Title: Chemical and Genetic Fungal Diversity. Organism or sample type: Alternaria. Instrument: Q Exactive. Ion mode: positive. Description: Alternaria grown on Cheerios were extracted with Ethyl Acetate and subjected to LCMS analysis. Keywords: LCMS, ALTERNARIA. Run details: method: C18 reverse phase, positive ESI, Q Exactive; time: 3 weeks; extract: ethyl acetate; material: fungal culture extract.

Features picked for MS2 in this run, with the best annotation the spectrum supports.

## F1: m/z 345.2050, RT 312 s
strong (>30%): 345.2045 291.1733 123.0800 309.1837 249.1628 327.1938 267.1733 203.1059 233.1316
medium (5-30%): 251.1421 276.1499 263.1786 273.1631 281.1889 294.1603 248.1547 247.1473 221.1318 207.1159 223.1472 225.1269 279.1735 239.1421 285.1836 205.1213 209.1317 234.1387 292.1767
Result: Composition C21H29O4+; not identified further. Likely class: Steroids and steroid derivatives.
Assigned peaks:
345.2045 C21H29O4+ (precursor)
327.1938 C21H27O3+ (loss of H2O)
309.1837 C21H25O2+ (loss of 2 H2O)
294.1603 C20H22O2+•
291.1733 C21H23O+ (loss of 3 H2O)
285.1836 C19H25O2+ (loss of C2H4O2)
281.1889 C20H25O+ (loss of CH2O2 + H2O)
279.1735 C20H23O+ (loss of CH6O3)
276.1499 C20H20O+•
273.1631 C21H21+ (loss of H8O4)
267.1733 C19H23O+ (loss of C2H6O3)
263.1786 C20H23+ (loss of CH6O4)
251.1421 C18H19O+ (loss of C3H10O3)
249.1628 C19H21+ (loss of C2H8O4)
248.1547 C19H20+•
247.1473 C19H19+ (loss of C2H10O4)
239.1421 C17H19O+
234.1387 C18H18+•
233.1316 C18H17+
225.1269 C16H17O+
223.1472 C17H19+
209.1317 C16H17+
205.1213 C13H17O2+
203.1059 C13H15O2+
123.0800 C8H11O+

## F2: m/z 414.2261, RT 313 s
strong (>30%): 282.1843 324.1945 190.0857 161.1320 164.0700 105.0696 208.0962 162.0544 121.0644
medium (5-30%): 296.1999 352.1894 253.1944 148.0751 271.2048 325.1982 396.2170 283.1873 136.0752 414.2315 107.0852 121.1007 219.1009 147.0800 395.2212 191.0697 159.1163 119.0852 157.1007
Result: Composition C24H32NO5+; not identified further.
Assigned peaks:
396.2170 C24H30NO4+ (loss of H2O)
352.1894 C22H26NO3+ (loss of C2H6O2)
324.1945 C21H26NO2+ (loss of C3H6O3)
296.1999 C20H26NO+
282.1843 C19H24NO+
271.2048 C19H27O+
253.1944 C19H25+
219.1009 C13H15O3+
208.0962 C11H14NO3+
191.0697 C11H11O3+
190.0857 C11H12NO2+
164.0700 C9H10NO2+
162.0544 C9H8NO2+
161.1320 C12H17+
159.1163 C12H15+
157.1007 C12H13+
148.0751 C9H10NO+
147.0800 C10H11O+
136.0752 C8H10NO+
121.1007 C9H13+
121.0644 C8H9O+
119.0852 C9H11+
107.0852 C8H11+
105.0696 C8H9+

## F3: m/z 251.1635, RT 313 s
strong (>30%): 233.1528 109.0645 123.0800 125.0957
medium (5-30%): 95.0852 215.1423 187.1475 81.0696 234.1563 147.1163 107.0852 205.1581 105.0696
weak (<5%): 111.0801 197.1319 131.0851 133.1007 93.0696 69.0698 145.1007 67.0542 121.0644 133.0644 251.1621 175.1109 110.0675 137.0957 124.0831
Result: Likely formula C15H22O3 ([M+H]+, ion C15H23O3+).
Assigned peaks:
251.1621 C15H23O3+ (precursor)
233.1528 C15H21O2+ (loss of H2O)
215.1423 C15H19O+ (loss of 2 H2O)
205.1581 C14H21O+ (loss of CH2O2)
197.1319 C15H17+ (loss of 3 H2O)
187.1475 C14H19+ (loss of CH2O2 + H2O)
147.1163 C11H15+
131.0851 C10H11+
125.0957 C8H13O+
123.0800 C8H11O+
111.0801 C7H11O+
109.0645 C7H9O+
107.0852 C8H11+
105.0696 C8H9+
95.0852 C7H11+
81.0696 C6H9+

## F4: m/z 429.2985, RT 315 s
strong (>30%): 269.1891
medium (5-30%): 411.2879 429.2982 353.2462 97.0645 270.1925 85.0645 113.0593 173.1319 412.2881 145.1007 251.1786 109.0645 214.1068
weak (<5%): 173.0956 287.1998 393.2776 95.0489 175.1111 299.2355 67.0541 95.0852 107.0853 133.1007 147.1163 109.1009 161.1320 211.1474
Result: Composition C27H41O4+; not identified further. Likely class: Steroids and steroid derivatives.
Assigned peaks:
429.2982 C27H41O4+ (precursor)
411.2879 C27H39O3+ (loss of H2O)
393.2776 C27H37O2+ (loss of 2 H2O)
353.2462 C24H33O2+ (loss of C3H8O2)
287.1998 C19H27O2+
269.1891 C19H25O+
251.1786 C19H23+
175.1111 C12H15O+
173.1319 C13H17+
173.0956 C12H13O+
145.1007 C11H13+
113.0593 C6H9O2+
109.0645 C7H9O+
97.0645 C6H9O+
95.0489 C6H7O+
85.0645 C5H9O+

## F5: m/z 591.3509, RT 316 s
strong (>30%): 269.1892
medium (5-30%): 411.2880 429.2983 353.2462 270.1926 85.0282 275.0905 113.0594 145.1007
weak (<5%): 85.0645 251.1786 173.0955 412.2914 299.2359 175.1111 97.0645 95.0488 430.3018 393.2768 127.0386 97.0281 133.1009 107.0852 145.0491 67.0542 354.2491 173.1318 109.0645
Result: Likely formula C33H50O9 ([M+H]+, ion C33H51O9+).
Assigned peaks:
429.2983 C27H41O4+
411.2880 C27H39O3+
353.2462 C24H33O2+
275.0905 C15H15O5+
269.1892 C19H25O+
251.1786 C19H23+
173.0955 C12H13O+
145.1007 C11H13+
113.0594 C6H9O2+
85.0645 C5H9O+
85.0282 C4H5O2+

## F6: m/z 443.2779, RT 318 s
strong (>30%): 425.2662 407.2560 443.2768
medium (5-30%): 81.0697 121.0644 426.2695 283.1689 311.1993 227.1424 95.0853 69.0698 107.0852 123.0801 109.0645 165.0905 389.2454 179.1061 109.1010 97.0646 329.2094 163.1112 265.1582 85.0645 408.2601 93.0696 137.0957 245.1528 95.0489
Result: Composition C27H39O5+; not identified further.
Assigned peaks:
443.2768 C27H39O5+ (precursor)
425.2662 C27H37O4+ (loss of H2O)
407.2560 C27H35O3+ (loss of 2 H2O)
389.2454 C27H33O2+ (loss of 3 H2O)
329.2094 C21H29O3+
311.1993 C21H27O2+
283.1689 C19H23O2+
265.1582 C19H21O+
245.1528 C16H21O2+
227.1424 C16H19O+
179.1061 C11H15O2+
165.0905 C10H13O2+
163.1112 C11H15O+
137.0957 C9H13O+
123.0801 C8H11O+
121.0644 C8H9O+
109.1010 C8H13+
109.0645 C7H9O+
107.0852 C8H11+
97.0646 C6H9O+
95.0853 C7H11+
95.0489 C6H7O+
93.0696 C7H9+
85.0645 C5H9O+
81.0697 C6H9+
69.0698 C5H9+

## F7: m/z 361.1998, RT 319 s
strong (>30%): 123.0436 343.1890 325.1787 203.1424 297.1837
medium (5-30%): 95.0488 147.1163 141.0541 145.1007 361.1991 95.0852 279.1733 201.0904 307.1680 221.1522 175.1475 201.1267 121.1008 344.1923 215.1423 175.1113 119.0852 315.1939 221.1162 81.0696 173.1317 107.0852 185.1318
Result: Composition C21H29O5+; not identified further. Likely class: Prenol lipids.
Assigned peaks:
361.1991 C21H29O5+ (precursor)
343.1890 C21H27O4+ (loss of H2O)
325.1787 C21H25O3+ (loss of 2 H2O)
315.1939 C20H27O3+ (loss of CH2O2)
307.1680 C21H23O2+ (loss of 3 H2O)
297.1837 C20H25O2+ (loss of CH2O2 + H2O)
279.1733 C20H23O+ (loss of CH6O4)
221.1522 C14H21O2+
221.1162 C13H17O3+
215.1423 C15H19O+
203.1424 C14H19O+
201.1267 C14H17O+
201.0904 C13H13O2+
185.1318 C14H17+
175.1475 C13H19+
175.1113 C12H15O+
173.1317 C13H17+
147.1163 C11H15+
145.1007 C11H13+
141.0541 C7H9O3+
123.0436 C7H7O2+
121.1008 C9H13+
119.0852 C9H11+
107.0852 C8H11+
95.0852 C7H11+
95.0488 C6H7O+
81.0696 C6H9+

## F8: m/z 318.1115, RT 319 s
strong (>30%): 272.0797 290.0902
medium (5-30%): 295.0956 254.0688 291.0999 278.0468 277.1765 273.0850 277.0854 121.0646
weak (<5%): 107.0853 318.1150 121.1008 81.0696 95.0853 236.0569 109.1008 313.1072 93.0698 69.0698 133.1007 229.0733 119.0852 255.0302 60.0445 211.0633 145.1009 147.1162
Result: Not annotated.

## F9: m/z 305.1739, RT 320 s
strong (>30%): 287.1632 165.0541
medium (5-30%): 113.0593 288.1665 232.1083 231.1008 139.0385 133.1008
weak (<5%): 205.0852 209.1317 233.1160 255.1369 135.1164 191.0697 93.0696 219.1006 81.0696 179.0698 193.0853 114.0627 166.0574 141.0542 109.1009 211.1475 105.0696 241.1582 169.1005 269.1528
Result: Composition C18H25O4+; not identified further.
Assigned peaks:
287.1632 C18H23O3+ (loss of H2O)
231.1008 C14H15O3+ (loss of C4H10O)
205.0852 C12H13O3+
165.0541 C9H9O3+
139.0385 C7H7O3+
133.1008 C10H13+
113.0593 C6H9O2+

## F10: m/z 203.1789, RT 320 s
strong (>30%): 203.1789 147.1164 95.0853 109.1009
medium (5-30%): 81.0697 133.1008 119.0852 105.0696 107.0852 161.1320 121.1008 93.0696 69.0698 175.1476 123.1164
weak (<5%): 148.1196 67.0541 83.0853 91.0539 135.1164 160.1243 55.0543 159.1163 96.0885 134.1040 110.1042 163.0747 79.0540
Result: Composition C15H23+; not identified further.
Assigned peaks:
203.1789 C15H23+ (precursor)
175.1476 C13H19+ (loss of C2H4)
161.1320 C12H17+ (loss of C3H6)
147.1164 C11H15+ (loss of C4H8)
135.1164 C10H15+ (loss of C5H8)
133.1008 C10H13+ (loss of C5H10)
123.1164 C9H15+ (loss of C6H8)
121.1008 C9H13+ (loss of C6H10)
119.0852 C9H11+ (loss of C6H12)
109.1009 C8H13+ (loss of C7H10)
107.0852 C8H11+ (loss of C7H12)
105.0696 C8H9+ (loss of C7H14)
95.0853 C7H11+
93.0696 C7H9+
91.0539 C7H7+
83.0853 C6H11+
81.0697 C6H9+
69.0698 C5H9+
67.0541 C5H7+

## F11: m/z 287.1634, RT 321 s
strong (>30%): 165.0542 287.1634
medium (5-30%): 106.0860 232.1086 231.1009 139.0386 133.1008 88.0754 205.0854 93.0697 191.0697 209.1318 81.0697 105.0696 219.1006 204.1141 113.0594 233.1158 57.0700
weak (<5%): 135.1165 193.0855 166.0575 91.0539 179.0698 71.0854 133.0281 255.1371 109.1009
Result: Composition C18H23O3+; not identified further.
Assigned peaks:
287.1634 C18H23O3+ (precursor)
233.1158 C14H17O3+ (loss of C4H6)
232.1086 C14H16O3+•
231.1009 C14H15O3+ (loss of C4H8)
219.1006 C13H15O3+ (loss of C5H8)
209.1318 C16H17+ (loss of C2H6O3)
205.0854 C12H13O3+ (loss of C6H10)
193.0855 C11H13O3+ (loss of C7H10)
191.0697 C11H11O3+ (loss of C7H12)
179.0698 C10H11O3+
165.0542 C9H9O3+
139.0386 C7H7O3+
135.1165 C10H15+
133.1008 C10H13+
113.0594 C6H9O2+
105.0696 C8H9+
93.0697 C7H9+
91.0539 C7H7+
81.0697 C6H9+
71.0854 C5H11+
57.0700 C4H9+

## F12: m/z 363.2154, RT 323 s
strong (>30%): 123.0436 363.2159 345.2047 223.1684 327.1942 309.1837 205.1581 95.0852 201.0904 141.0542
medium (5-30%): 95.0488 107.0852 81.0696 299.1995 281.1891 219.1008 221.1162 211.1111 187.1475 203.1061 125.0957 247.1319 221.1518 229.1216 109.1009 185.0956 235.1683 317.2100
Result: Composition C21H31O5+; not identified further.
Assigned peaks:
363.2159 C21H31O5+ (precursor)
345.2047 C21H29O4+ (loss of H2O)
327.1942 C21H27O3+ (loss of 2 H2O)
317.2100 C20H29O3+ (loss of CH2O2)
309.1837 C21H25O2+ (loss of 3 H2O)
299.1995 C20H27O2+ (loss of CH2O2 + H2O)
281.1891 C20H25O+ (loss of CH6O4)
247.1319 C15H19O3+
235.1683 C15H23O2+
229.1216 C15H17O2+
223.1684 C14H23O2+
221.1162 C13H17O3+
219.1008 C13H15O3+
205.1581 C14H21O+
203.1061 C13H15O2+
201.0904 C13H13O2+
187.1475 C14H19+
185.0956 C13H13O+
141.0542 C7H9O3+
125.0957 C8H13O+
123.0436 C7H7O2+
109.1009 C8H13+
107.0852 C8H11+
95.0852 C7H11+
95.0488 C6H7O+
81.0696 C6H9+

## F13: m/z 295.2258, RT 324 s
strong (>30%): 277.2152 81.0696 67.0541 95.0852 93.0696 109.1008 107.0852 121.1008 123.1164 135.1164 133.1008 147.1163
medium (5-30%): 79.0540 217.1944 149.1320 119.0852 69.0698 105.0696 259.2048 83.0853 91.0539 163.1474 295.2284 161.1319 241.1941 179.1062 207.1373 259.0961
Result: Composition C18H31O3+; not identified further.
Assigned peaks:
295.2284 C18H31O3+ (precursor)
277.2152 C18H29O2+ (loss of H2O)
259.2048 C18H27O+ (loss of 2 H2O)
241.1941 C18H25+ (loss of 3 H2O)
217.1944 C16H25+ (loss of C2H6O3)
207.1373 C13H19O2+ (loss of C5H12O)
179.1062 C11H15O2+
163.1474 C12H19+
161.1319 C12H17+
149.1320 C11H17+
147.1163 C11H15+
135.1164 C10H15+
133.1008 C10H13+
123.1164 C9H15+
121.1008 C9H13+
119.0852 C9H11+
109.1008 C8H13+
107.0852 C8H11+
105.0696 C8H9+
95.0852 C7H11+
93.0696 C7H9+
91.0539 C7H7+
83.0853 C6H11+
81.0696 C6H9+
79.0540 C6H7+
69.0698 C5H9+
67.0541 C5H7+

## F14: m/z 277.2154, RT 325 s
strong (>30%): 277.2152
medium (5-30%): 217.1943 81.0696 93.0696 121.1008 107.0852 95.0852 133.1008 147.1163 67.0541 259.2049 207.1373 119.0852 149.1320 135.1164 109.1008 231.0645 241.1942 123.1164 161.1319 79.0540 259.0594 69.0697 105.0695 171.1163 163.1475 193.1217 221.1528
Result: Composition C18H29O2+; not identified further. Likely class: Fatty Acyls.
Assigned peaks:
277.2152 C18H29O2+ (precursor)
259.2049 C18H27O+ (loss of H2O)
241.1942 C18H25+ (loss of 2 H2O)
221.1528 C14H21O2+ (loss of C4H8)
217.1943 C16H25+ (loss of C2H4O2)
207.1373 C13H19O2+ (loss of C5H10)
193.1217 C12H17O2+ (loss of C6H12)
163.1475 C12H19+
161.1319 C12H17+
149.1320 C11H17+
147.1163 C11H15+
135.1164 C10H15+
133.1008 C10H13+
123.1164 C9H15+
121.1008 C9H13+
119.0852 C9H11+
109.1008 C8H13+
107.0852 C8H11+
105.0695 C8H9+
95.0852 C7H11+
93.0696 C7H9+
81.0696 C6H9+
79.0540 C6H7+
69.0697 C5H9+
67.0541 C5H7+

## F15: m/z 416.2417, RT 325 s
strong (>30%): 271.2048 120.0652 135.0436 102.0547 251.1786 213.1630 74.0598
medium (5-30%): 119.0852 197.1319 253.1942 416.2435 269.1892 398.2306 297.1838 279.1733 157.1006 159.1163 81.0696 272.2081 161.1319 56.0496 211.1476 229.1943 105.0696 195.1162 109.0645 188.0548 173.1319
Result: Composition C24H34NO5+; not identified further.
Assigned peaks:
416.2435 C24H34NO5+ (precursor)
398.2306 C24H32NO4+ (loss of H2O)
297.1838 C20H25O2+
279.1733 C20H23O+
271.2048 C19H27O+
269.1892 C19H25O+
253.1942 C19H25+
251.1786 C19H23+
229.1943 C17H25+
213.1630 C16H21+
211.1476 C16H19+
197.1319 C15H17+
195.1162 C15H15+
188.0548 C7H10NO5+
173.1319 C13H17+
161.1319 C12H17+
159.1163 C12H15+
157.1006 C12H13+
135.0436 C8H7O2+
120.0652 C4H10NO3+
119.0852 C9H11+
109.0645 C7H9O+
105.0696 C8H9+
102.0547 C4H8NO2+
81.0696 C6H9+
74.0598 C3H8NO+
56.0496 C3H6N+

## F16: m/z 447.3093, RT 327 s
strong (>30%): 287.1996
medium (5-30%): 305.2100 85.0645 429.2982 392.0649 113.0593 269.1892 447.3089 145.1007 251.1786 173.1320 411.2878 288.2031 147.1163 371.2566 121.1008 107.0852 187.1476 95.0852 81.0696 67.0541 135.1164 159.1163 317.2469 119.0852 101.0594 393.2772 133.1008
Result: Composition C27H43O5+; not identified further.
Assigned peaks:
447.3089 C27H43O5+ (precursor)
429.2982 C27H41O4+ (loss of H2O)
411.2878 C27H39O3+ (loss of 2 H2O)
393.2772 C27H37O2+ (loss of 3 H2O)
371.2566 C24H35O3+ (loss of C3H8O2)
317.2469 C21H33O2+
305.2100 C19H29O3+
287.1996 C19H27O2+
269.1892 C19H25O+
187.1476 C14H19+
173.1320 C13H17+
159.1163 C12H15+
147.1163 C11H15+
145.1007 C11H13+
135.1164 C10H15+
133.1008 C10H13+
121.1008 C9H13+
119.0852 C9H11+
113.0593 C6H9O2+
107.0852 C8H11+
101.0594 C5H9O2+
95.0852 C7H11+
85.0645 C5H9O+
81.0696 C6H9+
67.0541 C5H7+

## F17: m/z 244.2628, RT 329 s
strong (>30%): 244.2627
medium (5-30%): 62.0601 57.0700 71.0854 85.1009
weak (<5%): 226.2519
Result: Likely formula C15H33NO ([M+H]+, ion C15H34NO+).
Assigned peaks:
244.2627 C15H34NO+ (precursor)
85.1009 C6H13+
71.0854 C5H11+
62.0601 C2H8NO+
57.0700 C4H9+
Chance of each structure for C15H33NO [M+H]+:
2-(tridecan-2-ylamino)ethanol, CCCCCCCCCCCC(C)NCCO (16%)
not listed (84%)

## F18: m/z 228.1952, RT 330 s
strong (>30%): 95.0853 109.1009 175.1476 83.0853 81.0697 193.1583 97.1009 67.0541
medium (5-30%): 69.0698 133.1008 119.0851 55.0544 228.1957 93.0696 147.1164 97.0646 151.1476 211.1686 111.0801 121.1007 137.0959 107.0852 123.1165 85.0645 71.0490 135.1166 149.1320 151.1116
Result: Composition C13H26NO2+; not identified further.
Assigned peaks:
228.1957 C13H26NO2+ (precursor)
211.1686 C13H23O2+ (loss of NH3)
193.1583 C13H21O+ (loss of H2O + NH3)
175.1476 C13H19+ (loss of 2 H2O + NH3)
151.1476 C11H19+ (loss of C2H7NO2)
151.1116 C10H15O+ (loss of C3H11NO)
149.1320 C11H17+ (loss of C2H9NO2)
147.1164 C11H15+ (loss of C2H11NO2)
135.1166 C10H15+ (loss of C3H11NO2)
133.1008 C10H13+ (loss of C3H13NO2)
123.1165 C9H15+
121.1007 C9H13+
119.0851 C9H11+
111.0801 C7H11O+
109.1009 C8H13+
107.0852 C8H11+
97.1009 C7H13+
97.0646 C6H9O+
95.0853 C7H11+
93.0696 C7H9+
85.0645 C5H9O+
83.0853 C6H11+
81.0697 C6H9+
71.0490 C4H7O+
69.0698 C5H9+
67.0541 C5H7+
55.0544 C4H7+

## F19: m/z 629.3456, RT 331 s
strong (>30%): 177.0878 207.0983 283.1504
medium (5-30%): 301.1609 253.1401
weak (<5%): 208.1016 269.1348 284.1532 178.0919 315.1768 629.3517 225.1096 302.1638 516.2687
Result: Not annotated.

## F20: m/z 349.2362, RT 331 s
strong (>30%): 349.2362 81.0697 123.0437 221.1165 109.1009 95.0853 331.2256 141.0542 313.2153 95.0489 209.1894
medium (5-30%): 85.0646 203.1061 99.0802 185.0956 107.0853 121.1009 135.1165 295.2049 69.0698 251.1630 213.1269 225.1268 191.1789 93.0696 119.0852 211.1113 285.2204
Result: Composition C21H33O4+; not identified further. Likely class: Prenol lipids.
Assigned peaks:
349.2362 C21H33O4+ (precursor)
331.2256 C21H31O3+ (loss of H2O)
313.2153 C21H29O2+ (loss of 2 H2O)
295.2049 C21H27O+ (loss of 3 H2O)
285.2204 C20H29O+ (loss of CH2O2 + H2O)
251.1630 C15H23O3+ (loss of C6H10O)
221.1165 C13H17O3+
209.1894 C14H25O+
203.1061 C13H15O2+
191.1789 C14H23+
185.0956 C13H13O+
141.0542 C7H9O3+
135.1165 C10H15+
123.0437 C7H7O2+
121.1009 C9H13+
119.0852 C9H11+
109.1009 C8H13+
107.0853 C8H11+
99.0802 C6H11O+
95.0853 C7H11+
95.0489 C6H7O+
93.0696 C7H9+
85.0646 C5H9O+
81.0697 C6H9+
69.0698 C5H9+

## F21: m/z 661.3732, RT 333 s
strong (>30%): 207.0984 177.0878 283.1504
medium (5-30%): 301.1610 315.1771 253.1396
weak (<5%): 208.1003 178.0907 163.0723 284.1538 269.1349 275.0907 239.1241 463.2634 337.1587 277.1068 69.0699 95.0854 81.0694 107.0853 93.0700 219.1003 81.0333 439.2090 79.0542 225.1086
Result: No confident match or formula.

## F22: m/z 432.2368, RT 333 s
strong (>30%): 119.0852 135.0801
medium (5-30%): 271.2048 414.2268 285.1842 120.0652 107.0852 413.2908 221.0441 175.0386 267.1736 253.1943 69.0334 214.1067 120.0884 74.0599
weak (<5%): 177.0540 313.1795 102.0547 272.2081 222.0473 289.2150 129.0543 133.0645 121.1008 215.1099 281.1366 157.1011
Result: Composition C24H34NO6+; not identified further.
Assigned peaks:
414.2268 C24H32NO5+ (loss of H2O)
313.1795 C20H25O3+
289.2150 C19H29O2+
285.1842 C19H25O2+
271.2048 C19H27O+
267.1736 C19H23O+
253.1943 C19H25+
221.0441 C11H9O5+
214.1067 C10H16NO4+
177.0540 C10H9O3+
175.0386 C10H7O3+
135.0801 C9H11O+
129.0543 C6H9O3+
120.0652 C4H10NO3+
119.0852 C9H11+
107.0852 C8H11+
102.0547 C4H8NO2+
74.0599 C3H8NO+
69.0334 C4H5O+
Chance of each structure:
Eplerenone, COC(=O)C1C=C2CC(=O)CCC2(C)C23OC2CC2(C)C(CCC24CCC(=O)O4)C13 as [M+NH4]+ (18%)
CC(C=CC1=C(C)CCCC1(C)C(=O)O)=CC=CC(C)=CC(=O)NC(C(=O)O)C(C)O as [M+H]+ (in silico) (5%)
not listed (77%)
